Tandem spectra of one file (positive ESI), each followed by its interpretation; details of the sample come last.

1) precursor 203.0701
117.070 -- 6 <C9H9+ (C3H2O3 lost)>
129.139 -- 3
131.049 -- 3 <C9H7O+ (C3H4O2 lost)>
135.044 -- 2 <C8H7O2+ (C4H4O lost)>
145.065 -- 40 <C10H9O+ (C2H2O2 lost)>
155.049 -- 3 <C11H7O+ (CH4O2 lost)>
161.060 -- 4 <C10H9O2+ (C2H2O lost)>
173.060 -- 17 <C11H9O2+ (CH2O lost)>
175.075 -- 27 <C11H11O2+ (CO lost)>
180.025 -- 10
185.060 -- 5 <C12H9O2+ (H2O lost)>
188.047 -- 8 <C11H8O3+•>
189.030 -- 7
203.070 -- 100 <C12H11O3+ (precursor)>
Interpretation: Composition C12H11O3+; not identified further. Retention time: 306 s.

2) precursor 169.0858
109.065 -- 5 <C7H9O+ (C2H4O2 lost)>
111.044 -- 4 <C6H7O2+ (C3H6O lost)>
123.044 -- 8 <C7H7O2+ (C2H6O lost)>
126.067 -- 4
138.067 -- 98 <C8H10O2+•>
139.039 -- 5 <C7H7O3+ (C2H6 lost)>
139.075 -- 10 <C8H11O2+ (CH2O lost)>
154.062 -- 42 <C8H10O3+•>
169.086 -- 100 <C9H13O3+ (precursor)>
Interpretation: C9H13O3+; most likely C9H12O3 as [M+H]+. No structure assigned. Class: Benzene and substituted derivatives. Retention time: 308 s.
Structure candidates for C9H12O3 [M+H]+, most likely first: 1,2,4-Trimethoxybenzene, COc1ccc(OC)c(OC)c1: 25% | 1,2,3-trimethoxybenzene, COc1cccc(OC)c1OC: 8% | something else: 67%

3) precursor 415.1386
117.070 -- 25 <C9H9+>
145.065 -- 48 <C10H9O+>
173.060 -- 29 <C11H9O2+>
175.075 -- 29 <C11H11O2+>
185.060 -- 54 <C12H9O2+>
189.054 -- 16 <C11H9O3+>
203.070 -- 22 <C12H11O3+>
219.065 -- 43 <C12H11O4+ (C10H12O4 lost)>
229.049 -- 51 <C13H9O4+ (C9H14O4 lost)>
247.060 -- 100 <C13H11O5+ (piece *C1c2cc3c(cc2C(O)C2COC(=O)C12)OCO3)>
282.089 -- 29 <C17H14O4+•>
313.107 -- 36 <C18H17O5+ (C4H6O3 lost)>
351.123 -- 15 <C21H19O5+ (CH2O2 + H2O lost)>
397.128 -- 43 <C22H21O7+ (H2O lost)>
Interpretation: [M+H]+, C22H22O8, COc1cc(C2c3cc4c(cc3C(O)C3COC(=O)C23)OCO4)cc(OC)c1OC, Podophyllotoxin [level 2]. Belongs to Lignans, neolignans and related compounds > Lignan lactones. Retention time: 308 s.

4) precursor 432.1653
117.070 -- 9 <C9H9+>
145.065 -- 17 <C10H9O+>
169.086 -- 8 <C9H13O3+ (piece *c1cc(OC)c(OC)c(OC)c1)>
173.059 -- 14 <C11H9O2+>
175.075 -- 16 <C11H11O2+>
185.060 -- 30 <C12H9O2+>
203.070 -- 11 <C12H11O3+>
219.065 -- 24 <C12H11O4+>
229.049 -- 37 <C13H9O4+>
247.060 -- 100 <C13H11O5+ (piece *C1c2cc3c(cc2C(O)C2COC(=O)C12)OCO3)>
282.089 -- 18 <C17H14O4+•>
313.107 -- 26 <C18H17O5+ (C4H9NO3 lost)>
379.116 -- 9 <C22H19O6+ (2 H2O + NH3 lost)>
397.128 -- 70 <C22H21O7+ (H2O + NH3 lost)>
Interpretation: Podophyllotoxin, C22H22O8, [M+NH4]+, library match (level 2). SMILES COc1cc(C2c3cc4c(cc3C(O)C3COC(=O)C23)OCO4)cc(OC)c1OC. Class: Lignans, neolignans and related compounds > Lignan lactones. Retention time: 309 s.

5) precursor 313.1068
107.049 -- 29 <C7H7O+>
123.044 -- 33 <C7H7O2+ (C11H10O3 lost)>
133.065 -- 20 <C9H9O+ (C9H8O4 lost)>
239.070 -- 11 <C15H11O3+ (C3H6O2 lost)>
267.065 -- 13 <C16H11O4+ (C2H6O lost)>
282.089 -- 100 <C17H14O4+•>
298.083 -- 10
313.107 -- 30 <C18H17O5+ (precursor)>
Interpretation: Composition C18H17O5+; not identified further. Retention time: 310 s.

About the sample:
Instrument: Q Exactive
Preparation in this study: Natural product library plates analysed by LC-MS/MS, Q Exactive, positive ionisation mode.
Run details: method: Q Exactive, positive mode; material: natural product library plate
Study: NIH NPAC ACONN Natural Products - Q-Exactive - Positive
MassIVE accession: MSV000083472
